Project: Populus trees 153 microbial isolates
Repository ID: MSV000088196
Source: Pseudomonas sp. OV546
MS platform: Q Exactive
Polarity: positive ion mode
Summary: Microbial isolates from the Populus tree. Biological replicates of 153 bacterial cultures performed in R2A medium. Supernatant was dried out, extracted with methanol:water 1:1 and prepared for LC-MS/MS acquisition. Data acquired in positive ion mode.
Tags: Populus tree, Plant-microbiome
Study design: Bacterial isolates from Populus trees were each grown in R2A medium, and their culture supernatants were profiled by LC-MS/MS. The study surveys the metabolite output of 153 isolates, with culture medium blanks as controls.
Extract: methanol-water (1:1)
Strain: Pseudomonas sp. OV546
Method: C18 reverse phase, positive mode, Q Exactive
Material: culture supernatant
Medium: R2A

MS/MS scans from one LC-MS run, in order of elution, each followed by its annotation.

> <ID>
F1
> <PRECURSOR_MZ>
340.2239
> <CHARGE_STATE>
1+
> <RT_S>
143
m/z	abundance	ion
120.081	2
129.102	3
132.102	8	C6H14NO2+
153.139	85	C9H17N2+ loss of C8H13NO4
154.142	5
181.097	8	C9H13N2O2+ loss of C8H17NO2
181.134	74	C10H17N2O+ loss of C7H13NO3
182.137	5
209.093	7	C10H13N2O3+ loss of C7H17NO
209.129	100	C11H17N2O2+ loss of C6H13NO2
210.132	8
243.171	20	C12H23N2O3+ loss of C5H7NO
295.166	6	C15H23N2O4+ loss of C2H7N
323.160	6
340.224	26	C17H30N3O4+ precursor
-> Ion C17H30N3O4+, likely [M+H]+ of C17H29N3O4; structure open. Estimated probability 0.98.

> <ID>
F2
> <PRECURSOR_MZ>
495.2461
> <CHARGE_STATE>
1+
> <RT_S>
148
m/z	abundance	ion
110.071	2
120.081	4
129.102	4
140.071	4	C7H10NO2+
166.087	13	C9H12NO2+
168.066	4
185.092	3
203.103	32	C8H15N2O4+
231.098	100	C9H15N2O5+
232.102	6
265.155	27	C14H21N2O3+
330.166	5	C14H24N3O6+ loss of C9H11NO2
-> Ion C23H35N4O8+, likely [M+H]+ of C23H34N4O8; structure open. Estimated probability 1.00.
Possible structures for C23H34N4O8 [M+H]+ (probability): 17% CC(C)C(NC(=O)C(CCC(=O)O)NC(=O)C(N)C(C)O)C(=O)NC(Cc1ccccc1)C(=O)O (in silico) | 83% none of these

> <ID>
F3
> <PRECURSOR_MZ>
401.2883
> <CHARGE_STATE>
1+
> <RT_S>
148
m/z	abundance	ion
110.071	4	C5H8N3+
112.087	3	C5H10N3+
116.071	4	C5H10NO2+
120.081	4
128.082	5	C5H10N3O+
129.102	11
158.093	5	C6H12N3O2+
171.113	4	C8H15N2O2+
175.119	51	C6H15N4O2+
179.118	4	C10H15N2O+
180.102	4	C10H14NO2+
195.150	6	C11H19N2O+
197.129	3	C10H17N2O2+
199.181	11	C11H23N2O+
207.113	3	C11H15N2O2+ loss of C7H22N4O2
224.092	4
227.176	6	C12H23N2O2+ loss of C6H14N4O2
229.155	3	C11H21N2O3+ loss of C7H16N4O
241.155	11	C12H21N2O3+ loss of C6H16N4O
242.159	6
243.134	4	C11H19N2O4+ loss of C7H18N4
271.141	6	C11H19N4O4+ loss of C7H18N2
271.177	10	C12H23N4O3+ loss of C6H14N2O
288.204	26	C12H26N5O3+ loss of C6H11NO
289.151	34
366.251	7	C18H32N5O3+ loss of H2O + NH3
384.262	5	C18H34N5O4+ loss of NH3
401.288	100	C18H37N6O4+ precursor
-> Ion formula C18H37N6O4+; adduct and structure open. Class: Polypeptides. May be an in-source fragment. Estimated probability 0.98.

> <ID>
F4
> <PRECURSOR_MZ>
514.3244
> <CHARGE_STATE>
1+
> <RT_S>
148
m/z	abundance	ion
110.071	13	C5H8N3+
120.081	9
129.102	26
136.076	8
166.061	10	C7H8N3O2+
169.134	15	C9H17N2O+
171.113	30	C8H15N2O2+
171.149	23	C9H19N2O+
197.129	25	C10H17N2O2+
199.108	42	C9H15N2O3+
199.144	23	C10H19N2O2+
212.092	7	C10H14NO4+
215.140	7	C10H19N2O3+
217.155	11	C10H21N2O3+
234.124	9	C12H16N3O2+
251.151	19	C12H19N4O2+
253.130	8	C11H17N4O3+
263.140	16	C14H19N2O3+
280.166	16	C14H22N3O3+
296.197	20	C15H26N3O3+
298.177	100	C14H24N3O4+
299.180	11
369.250	20	C18H33N4O4+ loss of C6H11NO3
397.245	42	C19H33N4O5+ loss of C5H11NO2
400.183	19	C16H26N5O7+ loss of C8H18
401.187	9
413.276	12	C20H37N4O5+ loss of C4H7NO2
514.327	11	C24H44N5O7+ precursor
-> Ion C24H44N5O7+, likely [M+H]+ of C24H43N5O7; structure open. Class: Polypeptides. Estimated probability 0.94.
Possible structures for C24H43N5O7 [M+H]+ (probability): 11% CC(C)C(NC(=O)C(NC(=O)C(NC(=O)C1CCCN1C(=O)C(N)C(C)O)C(C)C)C(C)C)C(=O)O (in silico) | 89% none of these

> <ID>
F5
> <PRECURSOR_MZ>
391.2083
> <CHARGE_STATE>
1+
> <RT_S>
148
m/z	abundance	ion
112.076	59	C6H10NO+
113.079	2
196.097	3
214.108	4
224.092	2
225.160	5	C12H21N2O2+ loss of C5H10O6
229.155	39	C11H21N2O3+ loss of C6H10O5
230.159	3
232.118	5	C10H18NO5+ loss of C7H13NO3
245.114	2
253.155	3
271.166	100	C13H23N2O4+ loss of C4H8O4
272.169	9
307.166	3
337.176	3
355.187	72	C17H27N2O6+ loss of 2 H2O
356.190	10
373.198	4
391.209	4	C17H31N2O8+ precursor
-> Ion C17H31N2O8+, likely [M+H]+ of C17H30N2O8; structure open. Class: Carboxylic acids and derivatives. Estimated probability 0.93.
